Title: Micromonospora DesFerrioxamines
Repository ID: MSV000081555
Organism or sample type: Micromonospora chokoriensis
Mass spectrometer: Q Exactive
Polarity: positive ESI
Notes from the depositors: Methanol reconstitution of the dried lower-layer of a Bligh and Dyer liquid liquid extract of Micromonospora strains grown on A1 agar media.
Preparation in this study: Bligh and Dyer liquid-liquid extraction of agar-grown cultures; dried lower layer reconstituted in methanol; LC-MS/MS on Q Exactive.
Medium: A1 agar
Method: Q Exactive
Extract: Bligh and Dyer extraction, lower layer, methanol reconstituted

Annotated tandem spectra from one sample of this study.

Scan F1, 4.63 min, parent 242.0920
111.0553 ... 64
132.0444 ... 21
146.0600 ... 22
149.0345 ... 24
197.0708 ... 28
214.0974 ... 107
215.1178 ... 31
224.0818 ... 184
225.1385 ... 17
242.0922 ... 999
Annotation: Ion formula probably C13H12N3O2+. (p = 0.83).
Fragment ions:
- 242.0922 C13H12N3O2+ precursor
- 224.0818 C13H10N3O+ loss of H2O
- 214.0974 C12H12N3O+ loss of CO
- 197.0708 C12H9N2O+ loss of CH3NO
- 149.0345 C7H5N2O2+ loss of C6H7N
- 146.0600 C9H8NO+ loss of C4H4N2O
- 132.0444 C8H6NO+ loss of C5H6N2O
- 111.0553 C5H7N2O+ loss of C8H5NO

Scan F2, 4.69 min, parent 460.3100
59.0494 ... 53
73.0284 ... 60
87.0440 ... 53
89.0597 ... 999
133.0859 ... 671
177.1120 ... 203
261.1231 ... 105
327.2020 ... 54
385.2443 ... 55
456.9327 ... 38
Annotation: Ion C20H46NO10+, likely [M+NH4]+ of C20H42O10; structure open. Class: Organooxygen compounds. (p = 0.94).
Fragment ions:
- 385.2443 C17H37O9+ loss of C3H9NO
- 327.2020 C14H31O8+ loss of C6H15NO2
- 177.1120 C8H17O4+
- 133.0859 C6H13O3+
- 89.0597 C4H9O2+
- 87.0440 C4H7O2+
- 73.0284 C3H5O2+
- 59.0494 C3H7O+
Structure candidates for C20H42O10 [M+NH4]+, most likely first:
- OCCOCCOCCOCCOCCCCOCCOCCOCCOCCO (0.48)
- PEG-10EO, CCOCCOCCOCCOCCOCCOCCOCCOCCOCCO (0.08)
- not listed (0.44)

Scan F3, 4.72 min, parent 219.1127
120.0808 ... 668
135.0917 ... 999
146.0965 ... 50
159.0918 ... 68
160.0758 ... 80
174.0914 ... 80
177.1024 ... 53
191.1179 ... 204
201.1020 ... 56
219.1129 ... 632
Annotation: Ion C12H15N2O2+, likely [M+H]+ of C12H14N2O2; structure open. (p = 0.70).
Fragment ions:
- 219.1129 C12H15N2O2+ precursor
- 201.1020 C12H13N2O+ loss of H2O
- 191.1179 C11H15N2O+ loss of CO
- 177.1024 C10H13N2O+ loss of C2H2O
- 174.0914 C11H12NO+ loss of CH3NO
- 160.0758 C10H10NO+ loss of C2H5NO
- 159.0918 C10H11N2+ loss of C2H4O2
- 146.0965 C10H12N+ loss of C2H3NO2
- 135.0917 C8H11N2+ loss of C4H4O2
- 120.0808 C8H10N+ loss of C4H5NO2
Structure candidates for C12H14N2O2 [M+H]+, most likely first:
- Cyclo(L-Phe-Ala), CC1NC(=O)C(Cc2ccccc2)NC1=O (0.16)
- not listed (0.84)

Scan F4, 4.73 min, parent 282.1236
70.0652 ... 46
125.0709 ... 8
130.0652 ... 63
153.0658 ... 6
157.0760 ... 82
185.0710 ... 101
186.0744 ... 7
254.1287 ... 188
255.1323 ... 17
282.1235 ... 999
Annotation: Composition C16H16N3O2+; not identified further. (p = 1.00).
Fragment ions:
- 282.1235 C16H16N3O2+ precursor
- 254.1287 C15H16N3O+ loss of CO
- 185.0710 C11H9N2O+ loss of C5H7NO
- 157.0760 C10H9N2+ loss of C6H7NO2
- 130.0652 C9H8N+ loss of C7H8N2O2
- 125.0709 C6H9N2O+ loss of C10H7NO
- 70.0652 C4H8N+

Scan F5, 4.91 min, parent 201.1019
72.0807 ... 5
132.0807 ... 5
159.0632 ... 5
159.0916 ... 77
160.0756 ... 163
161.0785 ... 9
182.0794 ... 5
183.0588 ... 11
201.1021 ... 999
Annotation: Composition C12H13N2O+; not identified further. (p = 0.99).
Fragment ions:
- 201.1021 C12H13N2O+ precursor
- 160.0756 C10H10NO+ loss of C2H3N
- 159.0916 C10H11N2+ loss of C2H2O

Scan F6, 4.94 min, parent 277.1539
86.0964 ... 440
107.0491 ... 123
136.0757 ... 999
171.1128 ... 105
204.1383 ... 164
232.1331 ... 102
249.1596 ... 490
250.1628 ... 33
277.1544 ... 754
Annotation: Cyclo(Tyr-Leu), C15H20N2O3, [M+H]+, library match (level 2). SMILES CC(C)CC1NC(=O)C(Cc2ccc(O)cc2)NC1=O A positional isomer or stereoisomer could give the same spectrum. Belongs to Carboxylic acids and derivatives.
Fragment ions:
- 277.1544 C15H21N2O3+ precursor
- 249.1596 C14H21N2O2+ loss of CO
- 232.1331 C14H18NO2+ loss of CH3NO
- 171.1128 C8H15N2O2+ loss of C7H6O
- 136.0757 C8H10NO+ loss of C7H11NO2
- 107.0491 C7H7O+ loss of C8H14N2O2
- 86.0964 C5H12N+ loss of C10H9NO3

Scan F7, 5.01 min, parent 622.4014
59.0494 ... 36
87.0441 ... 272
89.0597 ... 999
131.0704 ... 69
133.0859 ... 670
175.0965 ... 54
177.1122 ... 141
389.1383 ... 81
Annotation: Ion C27H60NO14+, likely [M+NH4]+ of C27H56O14; structure open. Class: Organooxygen compounds. (p = 0.95).
Fragment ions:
- 177.1122 C8H17O4+
- 175.0965 C8H15O4+
- 133.0859 C6H13O3+
- 131.0704 C6H11O3+
- 89.0597 C4H9O2+
- 87.0441 C4H7O2+
Structure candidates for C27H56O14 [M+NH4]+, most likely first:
- COCCOCCOCCOCCOCCOCCOCCOCCOCCOCCOCCOCCOCCO (0.30)
- CC(O)COCCOCCOCCOCCOCCOCCOCCOCCOCCOCCOCCOCCO (in silico) (0.04)
- not listed (0.66)

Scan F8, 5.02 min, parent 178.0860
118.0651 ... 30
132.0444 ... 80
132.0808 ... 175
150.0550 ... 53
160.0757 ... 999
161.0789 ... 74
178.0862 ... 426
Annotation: Ion C10H12NO2+, likely [M+H]+ of C10H11NO2; structure open. (p = 0.90).
Fragment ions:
- 178.0862 C10H12NO2+ precursor
- 160.0757 C10H10NO+ loss of H2O
- 150.0550 C8H8NO2+ loss of C2H4
- 132.0808 C9H10N+ loss of CH2O2
- 132.0444 C8H6NO+ loss of C2H6O
Structure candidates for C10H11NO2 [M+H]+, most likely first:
- 3-(2-hydroxyethyl)-1,3-dihydroindol-2-one, O=C1Nc2ccccc2C1CCO (0.09)
- 3-hydroxy-1,3,4,5-tetrahydro-1-benzazepin-2-one, O=C1Nc2ccccc2CCC1O (0.08)
- 3a-Hydroxyfuroindoline, OC12CCOC1Nc1ccccc12 (0.04)
- CC1c2ccccc2NC(=O)C1O (in silico) (0.03)
- not listed (0.76)

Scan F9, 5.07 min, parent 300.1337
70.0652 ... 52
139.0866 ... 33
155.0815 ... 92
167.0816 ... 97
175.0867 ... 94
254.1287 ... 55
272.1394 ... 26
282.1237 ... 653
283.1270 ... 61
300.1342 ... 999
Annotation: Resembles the [M+H]+ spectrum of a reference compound (CC(C)CC1NC(=O)C2CC3(O)c4ccccc4NC3N2C1=O, m/z 316.1656); the precursor differs by -CH4. Likely C16H17N3O3, observed as [M+H]+. The scaffold is a hypothesis.
Fragment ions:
- 300.1342 C16H18N3O3+ precursor
- 282.1237 C16H16N3O2+ loss of H2O
- 272.1394 C15H18N3O2+ loss of CO
- 254.1287 C15H16N3O+ loss of CH2O2
- 175.0867 C10H11N2O+ loss of C6H7NO2
- 167.0816 C8H11N2O2+ loss of C8H7NO
- 155.0815 C7H11N2O2+ loss of C9H7NO
- 139.0866 C7H11N2O+ loss of C9H7NO2
- 70.0652 C4H8N+

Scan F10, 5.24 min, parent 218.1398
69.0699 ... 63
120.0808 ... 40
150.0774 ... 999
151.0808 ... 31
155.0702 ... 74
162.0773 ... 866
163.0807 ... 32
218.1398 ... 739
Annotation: Ion C11H16N5+, likely [M+H]+ of C11H15N5; structure open. (p = 0.99).
Fragment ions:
- 218.1398 C11H16N5+ precursor
- 162.0773 C7H8N5+ loss of C4H8
- 150.0774 C6H8N5+ loss of C5H8
- 69.0699 C5H9+ loss of C6H7N5
Structure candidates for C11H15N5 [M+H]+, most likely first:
- 9-methyl-N-(3-methylbut-2-enyl)purin-6-amine, CC(C)=CCNc1ncnc2c1ncn2C (0.38)
- CC(C)=CCNc1ncnc2c1cnn2C (0.17)
- N-methyl-N-(3-methylbut-2-enyl)-7H-purin-6-amine, CC(C)=CCN(C)c1ncnc2nc[nH]c12 (0.04)
- 7-methyl-N-(3-methylbut-2-enyl)purin-6-amine, CC(C)=CCNc1ncnc2ncn(C)c12 (0.03)
- not listed (0.38)

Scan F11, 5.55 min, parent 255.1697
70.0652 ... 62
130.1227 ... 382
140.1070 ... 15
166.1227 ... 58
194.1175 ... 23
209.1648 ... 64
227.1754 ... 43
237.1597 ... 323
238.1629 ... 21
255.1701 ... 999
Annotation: Ion C13H23N2O3+, likely [M+H]+ of C13H22N2O3; structure open. Class: Carboxylic acids and derivatives. (p = 0.77).
Fragment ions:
- 255.1701 C13H23N2O3+ precursor
- 237.1597 C13H21N2O2+ loss of H2O
- 227.1754 C12H23N2O2+ loss of CO
- 209.1648 C12H21N2O+ loss of CH2O2
- 194.1175 C11H16NO2+ loss of C2H7NO
- 166.1227 C10H16NO+ loss of C3H7NO2
- 130.1227 C7H16NO+ loss of C6H7NO2
- 70.0652 C4H8N+ loss of C9H15NO3

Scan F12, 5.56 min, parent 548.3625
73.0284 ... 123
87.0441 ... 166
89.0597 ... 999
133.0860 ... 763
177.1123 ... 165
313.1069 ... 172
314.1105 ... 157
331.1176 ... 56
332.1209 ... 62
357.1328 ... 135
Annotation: Ion C24H54NO12+, likely [M+NH4]+ of C24H50O12; structure open. Class: Organooxygen compounds. (p = 0.90).
Fragment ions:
- 177.1123 C8H17O4+
- 133.0860 C6H13O3+
- 89.0597 C4H9O2+
- 87.0441 C4H7O2+
- 73.0284 C3H5O2+
Structure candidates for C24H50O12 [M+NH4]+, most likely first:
- CCOCCOCCOCCOCCOCCOCCOCCOCCOCCOCCOCCO (in silico) (0.13)
- not listed (0.87)

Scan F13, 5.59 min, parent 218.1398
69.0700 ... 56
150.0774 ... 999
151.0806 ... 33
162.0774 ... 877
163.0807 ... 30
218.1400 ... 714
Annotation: Ion C11H16N5+, likely [M+H]+ of C11H15N5; structure open. (p = 0.99).
Fragment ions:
- 218.1400 C11H16N5+ precursor
- 162.0774 C7H8N5+ loss of C4H8
- 150.0774 C6H8N5+ loss of C5H8
- 69.0700 C5H9+ loss of C6H7N5
Structure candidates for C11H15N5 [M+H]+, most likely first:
- 9-methyl-N-(3-methylbut-2-enyl)purin-6-amine, CC(C)=CCNc1ncnc2c1ncn2C (0.38)
- CC(C)=CCNc1ncnc2c1cnn2C (0.17)
- N-methyl-N-(3-methylbut-2-enyl)-7H-purin-6-amine, CC(C)=CCN(C)c1ncnc2nc[nH]c12 (0.04)
- 7-methyl-N-(3-methylbut-2-enyl)purin-6-amine, CC(C)=CCNc1ncnc2ncn(C)c12 (0.03)
- not listed (0.38)

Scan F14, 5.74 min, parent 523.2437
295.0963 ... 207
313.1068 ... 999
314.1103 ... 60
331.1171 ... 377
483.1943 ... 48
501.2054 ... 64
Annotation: Not annotated.

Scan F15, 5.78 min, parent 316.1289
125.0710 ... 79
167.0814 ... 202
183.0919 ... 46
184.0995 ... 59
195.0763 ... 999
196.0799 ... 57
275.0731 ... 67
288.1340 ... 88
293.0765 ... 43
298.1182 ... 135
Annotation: Ion C16H18N3O4+, likely [M+H]+ of C16H17N3O4; structure open. (p = 0.94).
Fragment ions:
- 298.1182 C16H16N3O3+ loss of H2O
- 288.1340 C15H18N3O3+ loss of CO
- 195.0763 C9H11N2O3+ loss of C7H7NO
- 183.0919 C12H11N2+ loss of C4H7NO4
- 167.0814 C8H11N2O2+ loss of C8H7NO2
- 125.0710 C6H9N2O+ loss of C10H9NO3

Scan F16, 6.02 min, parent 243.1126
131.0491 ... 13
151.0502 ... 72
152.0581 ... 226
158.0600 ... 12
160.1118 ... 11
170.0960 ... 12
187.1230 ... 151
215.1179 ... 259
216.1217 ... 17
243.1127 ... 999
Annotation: Composition C14H15N2O2+; not identified further. (p = 1.00).
Fragment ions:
- 243.1127 C14H15N2O2+ precursor
- 215.1179 C13H15N2O+ loss of CO
- 187.1230 C12H15N2+ loss of C2O2
- 170.0960 C12H12N+ loss of C2H3NO2
- 160.1118 C11H14N+ loss of C3HNO2
- 158.0600 C10H8NO+ loss of C4H7NO
- 152.0581 C7H8N2O2+•
- 151.0502 C7H7N2O2+ loss of C7H8
- 131.0491 C9H7O+ loss of C5H8N2O

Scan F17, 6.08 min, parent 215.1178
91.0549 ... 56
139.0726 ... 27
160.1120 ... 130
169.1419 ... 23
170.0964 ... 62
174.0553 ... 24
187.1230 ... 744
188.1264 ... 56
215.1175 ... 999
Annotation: Composition C13H15N2O+; not identified further. (p = 0.97).
Fragment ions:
- 215.1175 C13H15N2O+ precursor
- 187.1230 C12H15N2+ loss of CO
- 170.0964 C12H12N+ loss of CH3NO
- 160.1120 C11H14N+ loss of C2HNO
- 91.0549 C7H7+ loss of C6H8N2O

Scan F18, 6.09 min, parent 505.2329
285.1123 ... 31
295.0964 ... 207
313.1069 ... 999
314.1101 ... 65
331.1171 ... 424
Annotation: Not annotated.

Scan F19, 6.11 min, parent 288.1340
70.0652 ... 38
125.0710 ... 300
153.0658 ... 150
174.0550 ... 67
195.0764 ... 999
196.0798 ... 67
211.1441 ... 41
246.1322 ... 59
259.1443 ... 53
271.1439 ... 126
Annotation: Composition C15H18N3O3+; not identified further. (p = 0.94).
Fragment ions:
- 195.0764 C9H11N2O3+ loss of C6H7N
- 174.0550 C10H8NO2+ loss of C5H10N2O
- 153.0658 C7H9N2O2+ loss of C8H9NO
- 125.0710 C6H9N2O+ loss of C9H9NO2

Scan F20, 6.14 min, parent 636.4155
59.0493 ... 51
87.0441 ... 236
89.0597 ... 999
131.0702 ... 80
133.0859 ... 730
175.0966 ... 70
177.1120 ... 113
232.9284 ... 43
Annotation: Ion C28H62NO14+, likely [M+NH4]+ of C28H58O14; structure open. Class: Organooxygen compounds. (p = 0.93).
Fragment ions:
- 177.1120 C8H17O4+
- 175.0966 C8H15O4+
- 133.0859 C6H13O3+
- 131.0702 C6H11O3+
- 89.0597 C4H9O2+
- 87.0441 C4H7O2+
- 59.0493 C3H7O+
Structure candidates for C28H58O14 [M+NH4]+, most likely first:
- CCOCCOCCOCCOCCOCCOCCOCCOCCOCCOCCOCCOCCOCCO (0.19)
- OCCOCCOCCOCCOCCOCCOCCCCOCCOCCOCCOCCOCCOCCO (in silico) (0.13)
- not listed (0.68)

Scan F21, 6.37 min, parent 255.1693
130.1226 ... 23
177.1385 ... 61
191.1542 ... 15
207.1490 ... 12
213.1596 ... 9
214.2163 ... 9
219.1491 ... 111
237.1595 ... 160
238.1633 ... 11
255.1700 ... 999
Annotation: Ion C13H23N2O3+, likely [M+H]+ of C13H22N2O3; structure open. Class: Diazines. (p = 0.97).
Fragment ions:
- 255.1700 C13H23N2O3+ precursor
- 237.1595 C13H21N2O2+ loss of H2O
- 219.1491 C13H19N2O+ loss of 2 H2O
- 213.1596 C11H21N2O2+ loss of C2H2O
- 207.1490 C12H19N2O+ loss of CH4O2
- 191.1542 C12H19N2+ loss of CH2O2 + H2O
- 177.1385 C11H17N2+ loss of C2H6O3
- 130.1226 C7H16NO+ loss of C6H7NO2

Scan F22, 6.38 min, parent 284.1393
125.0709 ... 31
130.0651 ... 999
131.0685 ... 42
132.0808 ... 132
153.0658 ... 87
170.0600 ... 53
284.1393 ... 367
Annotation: Neutral formula C16H17N3O2 ([M+H]+); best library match cyclo(L-Trp-L-Pro), SMILES O=C1NC(Cc2c[nH]c3ccccc23)C(=O)N2CCCC12. A positional isomer or stereoisomer could give the same spectrum. Belongs to Organic acids and derivatives > Carboxylic acids and derivatives.
Fragment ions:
- 284.1393 C16H18N3O2+ precursor
- 170.0600 C11H8NO+ loss of C5H10N2O
- 153.0658 C7H9N2O2+ (*C1NC(=O)C2CCCN2C1=O)
- 132.0808 C9H10N+ (*Cc1c[nH]c2ccccc12)
- 130.0651 C9H8N+ indolylmethyl (quinolinium)
- 125.0709 C6H9N2O+ loss of C10H9NO

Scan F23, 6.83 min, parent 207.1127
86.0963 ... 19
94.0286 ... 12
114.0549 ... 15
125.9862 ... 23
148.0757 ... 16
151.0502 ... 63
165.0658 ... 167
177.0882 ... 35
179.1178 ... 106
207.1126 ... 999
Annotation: Composition C11H15N2O2+; not identified further. (p = 0.99).
Fragment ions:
- 207.1126 C11H15N2O2+ precursor
- 179.1178 C10H15N2O+ loss of CO
- 165.0658 C8H9N2O2+ loss of C3H6
- 151.0502 C7H7N2O2+ loss of C4H8
- 148.0757 C9H10NO+ loss of C2H5NO
- 114.0549 C5H8NO2+ loss of C6H7N
- 94.0286 C5H4NO+ loss of C6H11NO
- 86.0963 C5H12N+ loss of C6H3NO2

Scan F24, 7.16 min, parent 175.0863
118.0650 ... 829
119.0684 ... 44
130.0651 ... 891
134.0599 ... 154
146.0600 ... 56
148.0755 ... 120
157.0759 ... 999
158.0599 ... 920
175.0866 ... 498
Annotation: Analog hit: 1H-indole-3-carboxamide | NC(=O)c1c[nH]c2ccccc12 | [M+H]+ | delta +14.0157 | +CH2. Formula C10H10N2O, [M+H]+. Most simply one more CH2 (methylated form or homolog), position undetermined. The formula is firmer than the structure.
Fragment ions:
- 175.0866 C10H11N2O+ precursor
- 158.0599 C10H8NO+ loss of NH3
- 157.0759 C10H9N2+ loss of H2O
- 148.0755 C9H10NO+ loss of HCN
- 146.0600 C9H8NO+ loss of CH3N
- 134.0599 C8H8NO+ loss of C2H3N
- 130.0651 C9H8N+ loss of CH3NO
- 118.0650 C8H8N+ loss of C2H3NO

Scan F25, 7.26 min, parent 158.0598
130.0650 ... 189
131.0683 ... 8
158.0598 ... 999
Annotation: Composition C10H8NO+; not identified further. (p = 1.00).
Fragment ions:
- 158.0598 C10H8NO+ precursor
- 130.0650 C9H8N+ loss of CO
Structure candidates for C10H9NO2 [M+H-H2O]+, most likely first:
- Indole-3-acetic acid, O=C(O)Cc1c[nH]c2ccccc12 (0.26)
- 1H-indol-3-ylmethyl formate, O=COCc1c[nH]c2ccccc12 (0.03)
- not listed (0.71)

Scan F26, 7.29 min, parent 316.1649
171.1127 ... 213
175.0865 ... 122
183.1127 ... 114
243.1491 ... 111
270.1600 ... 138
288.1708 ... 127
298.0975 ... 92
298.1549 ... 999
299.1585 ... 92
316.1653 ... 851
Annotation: Level 2: C17H21N3O3 | [M+H]+ | C1(=O)NC(CC(C)C)C(=O)N2C1CC1(O)c3ccccc3NC21 A positional isomer or stereoisomer could give the same spectrum. Belongs to Organoheterocyclic compounds > Indoles and derivatives.
Fragment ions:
- 316.1653 C17H22N3O3+ precursor
- 298.1549 C17H20N3O2+ loss of H2O
- 288.1708 C16H22N3O2+ loss of CO
- 270.1600 C16H20N3O+ loss of CH2O2
- 243.1491 C15H19N2O+ loss of C2H3NO2
- 183.1127 C9H15N2O2+ loss of C8H7NO
- 175.0865 C10H11N2O+ loss of C7H11NO2
- 171.1127 C8H15N2O2+ loss of C9H7NO

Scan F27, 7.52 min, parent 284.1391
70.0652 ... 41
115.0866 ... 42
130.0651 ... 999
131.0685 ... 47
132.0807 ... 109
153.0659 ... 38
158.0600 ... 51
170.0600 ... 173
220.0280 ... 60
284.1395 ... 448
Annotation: Neutral formula C16H17N3O2 ([M+H]+); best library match cyclo(L-Trp-L-Pro), SMILES O=C1NC(Cc2c[nH]c3ccccc23)C(=O)N2CCCC12. No standard was run, so an isomer is possible. Class: Organic acids and derivatives / Carboxylic acids and derivatives.
Fragment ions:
- 284.1395 C16H18N3O2+ precursor
- 170.0600 C11H8NO+ loss of C5H10N2O
- 153.0659 C7H9N2O2+ (*C1NC(=O)C2CCCN2C1=O)
- 132.0807 C9H10N+ (*Cc1c[nH]c2ccccc12)
- 130.0651 C9H8N+ indolylmethyl (quinolinium)
- 115.0866 C5H11N2O+ loss of C11H7NO

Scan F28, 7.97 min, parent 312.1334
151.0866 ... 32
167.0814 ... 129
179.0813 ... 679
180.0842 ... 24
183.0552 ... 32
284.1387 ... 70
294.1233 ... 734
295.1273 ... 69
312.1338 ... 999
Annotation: Ion C17H18N3O3+, likely [M+H]+ of C17H17N3O3; structure open. Class: Indoles and derivatives. (p = 0.92).
Fragment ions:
- 312.1338 C17H18N3O3+ precursor
- 294.1233 C17H16N3O2+ loss of H2O
- 284.1387 C16H18N3O2+ loss of CO
- 183.0552 C11H7N2O+ loss of C6H11NO2
- 179.0813 C9H11N2O2+ loss of C8H7NO
- 167.0814 C8H11N2O2+ loss of C9H7NO
- 151.0866 C8H11N2O+ loss of C9H7NO2

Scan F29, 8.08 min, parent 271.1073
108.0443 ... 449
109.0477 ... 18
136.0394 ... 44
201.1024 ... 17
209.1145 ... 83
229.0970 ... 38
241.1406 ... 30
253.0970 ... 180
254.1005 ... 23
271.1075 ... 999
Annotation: Ion C15H15N2O3+, likely [M+H]+ of C15H14N2O3; structure open. (p = 0.89).
Fragment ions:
- 271.1075 C15H15N2O3+ precursor
- 253.0970 C15H13N2O2+ loss of H2O
- 229.0970 C13H13N2O2+ loss of C2H2O
- 136.0394 C7H6NO2+ loss of C8H9NO
- 108.0443 C6H6NO+ loss of C9H9NO2
Structure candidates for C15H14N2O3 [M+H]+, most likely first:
- CC(=O)c1ccc(NC(=O)c2noc3c2CCC3)cc1 (0.07)
- N-(3-acetylphenyl)-2-methyl-6-oxo-1H-pyridine-4-carboxamide, CC(=O)c1cccc(NC(=O)c2cc(C)[nH]c(=O)c2)c1 (0.04)
- N-(4-acetylphenyl)-2-methyl-6-oxo-1H-pyridine-4-carboxamide, CC(=O)c1ccc(NC(=O)c2cc(C)[nH]c(=O)c2)cc1 (0.03)
- CC(=O)Nc1ccc(Oc2ccc(NC=O)cc2)cc1 (in silico) (0.03)
- not listed (0.83)

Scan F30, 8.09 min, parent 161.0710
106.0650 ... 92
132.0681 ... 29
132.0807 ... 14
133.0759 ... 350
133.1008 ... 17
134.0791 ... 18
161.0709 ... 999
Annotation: Ion C9H9N2O+, likely [M+H]+ of C9H8N2O; structure open. (p = 0.99).
Fragment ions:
- 161.0709 C9H9N2O+ precursor
- 133.0759 C8H9N2+ loss of CO
- 106.0650 C7H8N+ loss of C2HNO
Structure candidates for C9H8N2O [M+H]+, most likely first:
- N-(1H-indol-3-yl)formamide, O=CNc1c[nH]c2ccccc12 (0.20)
- 4-(1,3-oxazol-5-yl)aniline, Nc1ccc(-c2cnco2)cc1 (0.04)
- not listed (0.76)

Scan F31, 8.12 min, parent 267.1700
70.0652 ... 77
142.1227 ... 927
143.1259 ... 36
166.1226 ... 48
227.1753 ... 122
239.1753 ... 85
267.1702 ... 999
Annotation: Ion C14H23N2O3+, likely [M+H]+ of C14H22N2O3; structure open. Class: Carboxylic acids and derivatives. (p = 0.92).
Fragment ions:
- 267.1702 C14H23N2O3+ precursor
- 239.1753 C13H23N2O2+ loss of CO
- 166.1226 C10H16NO+ loss of C4H7NO2
- 142.1227 C8H16NO+ loss of C6H7NO2
- 70.0652 C4H8N+ loss of C10H15NO3

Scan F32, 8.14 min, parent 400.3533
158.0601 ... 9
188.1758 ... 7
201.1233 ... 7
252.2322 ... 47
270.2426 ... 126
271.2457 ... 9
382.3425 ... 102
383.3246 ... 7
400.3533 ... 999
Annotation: Ion C22H46N3O3+, likely [M+H]+ of C22H45N3O3; structure open. (p = 0.93).
Fragment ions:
- 400.3533 C22H46N3O3+ precursor
- 382.3425 C22H44N3O2+ loss of H2O
- 270.2426 C16H32NO2+ loss of C6H14N2O
- 252.2322 C16H30NO+ loss of C6H16N2O2
- 201.1233 C9H17N2O3+ loss of C13H29N
- 188.1758 C9H22N3O+

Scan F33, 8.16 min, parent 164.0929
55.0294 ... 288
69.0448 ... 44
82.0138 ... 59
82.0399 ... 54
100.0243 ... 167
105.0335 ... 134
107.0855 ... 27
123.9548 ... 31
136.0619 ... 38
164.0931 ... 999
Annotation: Ion C7H10N5+, likely [M+H]+ of C7H9N5; structure open. (p = 0.91).
Fragment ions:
- 164.0931 C7H10N5+ precursor
- 136.0619 C5H6N5+ loss of C2H4
- 82.0399 C3H4N3+ loss of C4H6N2
- 69.0448 C3H5N2+ loss of C4H5N3
- 55.0294 C2H3N2+ loss of C5H7N3
Structure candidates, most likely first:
- 3,9-dimethyladenine, Cn1cnc2c(N)nc[n+](C)c21 as [M]+ (0.09)
- 3,6,7-trimethyl-[1,2,4]triazolo[4,3-b][1,2,4]triazine, Cc1nc2nnc(C)n2nc1C as [M+H]+ (0.05)
- CCNc1ncnc2c1CN=N2 as [M+H]+ (in silico) (0.03)
- not listed (0.83)

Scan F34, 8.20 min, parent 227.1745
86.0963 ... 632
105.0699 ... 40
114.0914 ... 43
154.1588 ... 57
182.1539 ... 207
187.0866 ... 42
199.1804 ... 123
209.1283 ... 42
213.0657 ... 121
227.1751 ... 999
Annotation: Ion C12H23N2O2+, likely [M+H]+ of C12H22N2O2; structure open. Class: Carboxylic acids and derivatives. (p = 0.94).
Fragment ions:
- 227.1751 C12H23N2O2+ precursor
- 199.1804 C11H23N2O+ loss of CO
- 182.1539 C11H20NO+ loss of CH3NO
- 154.1588 C10H20N+ loss of C2H3NO2
- 114.0914 C6H12NO+ loss of C6H11NO
- 105.0699 C8H9+ loss of C4H14N2O2
- 86.0963 C5H12N+ loss of C7H11NO2
Structure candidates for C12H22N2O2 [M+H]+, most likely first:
- Cyclo(L-leucyl-leucyl), CC(C)CC1NC(=O)C(CC(C)C)NC1=O (0.51)
- Cyclo-(Leu-Ile), CCC(C)C1N=C(O)C(CC(C)C)N=C1O (0.04)
- not listed (0.45)

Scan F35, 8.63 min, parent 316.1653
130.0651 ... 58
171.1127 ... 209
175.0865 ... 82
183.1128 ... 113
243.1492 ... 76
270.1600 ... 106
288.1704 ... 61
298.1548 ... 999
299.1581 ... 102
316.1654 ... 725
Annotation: [M+H]+ of C17H21N3O3; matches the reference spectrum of CC(C)CC1NC(=O)C2CC3(O)c4ccccc4NC3N2C1=O. No standard was run, so an isomer is possible. Belongs to Indoles and derivatives.
Fragment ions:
- 316.1654 C17H22N3O3+ precursor
- 298.1548 C17H20N3O2+ loss of H2O
- 288.1704 C16H22N3O2+ loss of CO
- 270.1600 C16H20N3O+ loss of CH2O2
- 243.1492 C15H19N2O+ loss of C2H3NO2
- 183.1128 C9H15N2O2+ loss of C8H7NO
- 175.0865 C10H11N2O+ loss of C7H11NO2
- 171.1127 C8H15N2O2+ loss of C9H7NO
- 130.0651 C9H8N+ loss of C8H14N2O3

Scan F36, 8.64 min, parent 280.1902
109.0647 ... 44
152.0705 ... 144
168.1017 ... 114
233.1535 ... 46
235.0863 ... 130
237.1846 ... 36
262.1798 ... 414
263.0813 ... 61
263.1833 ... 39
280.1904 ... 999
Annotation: Ion C16H26NO3+, likely [M+H]+ of C16H25NO3; structure open. (p = 0.93).
Fragment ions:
- 280.1904 C16H26NO3+ precursor
- 262.1798 C16H24NO2+ loss of H2O
- 237.1846 C15H25O2+ loss of HNCO
- 233.1535 C15H21O2+ loss of CH5NO
- 168.1017 C9H14NO2+ loss of C7H12O
- 152.0705 C8H10NO2+ loss of C8H16O
- 109.0647 C7H9O+ loss of C9H17NO2

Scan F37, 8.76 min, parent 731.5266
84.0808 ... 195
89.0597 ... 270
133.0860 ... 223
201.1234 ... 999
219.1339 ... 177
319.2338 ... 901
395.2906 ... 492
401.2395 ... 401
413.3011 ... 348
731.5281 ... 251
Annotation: Ion formula probably C36H71N6O9+. (p = 0.52).
Fragment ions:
- 731.5281 C36H71N6O9+ precursor
- 413.3011 C22H41N2O5+
- 401.2395 C18H33N4O6+
- 319.2338 C14H31N4O4+
- 219.1339 C9H19N2O4+
- 201.1234 C9H17N2O3+
- 84.0808 C5H10N+

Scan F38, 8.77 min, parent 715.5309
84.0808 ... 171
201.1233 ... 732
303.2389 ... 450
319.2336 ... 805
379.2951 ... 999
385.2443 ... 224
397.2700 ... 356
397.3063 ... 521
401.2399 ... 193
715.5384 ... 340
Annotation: Ion C36H71N6O8+, likely [M+H]+ of C36H70N6O8; structure open. Class: Fatty Acyls. (p = 0.91).
Fragment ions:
- 715.5384 C36H71N6O8+ precursor
- 401.2399 C18H33N4O6+
- 397.3063 C22H41N2O4+
- 397.2700 C21H37N2O5+
- 385.2443 C18H33N4O5+
- 379.2951 C22H39N2O3+
- 319.2336 C14H31N4O4+
- 303.2389 C14H31N4O3+
- 201.1233 C9H17N2O3+
- 84.0808 C5H10N+
Structure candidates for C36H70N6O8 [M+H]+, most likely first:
- CCCCCCCCCCCCC(=O)N(O)CCCCCNC(=O)CCC(=O)N(O)CCCCCNC(=O)CCC(=O)N(O)CCCCCN (0.21)
- CC(C)CCCCCCCCCC(=O)N(O)CCCCCNC(=O)CCC(=O)N(O)CCCCCNC(=O)CCC(=O)N(O)CCCCCN (0.20)
- not listed (0.59)
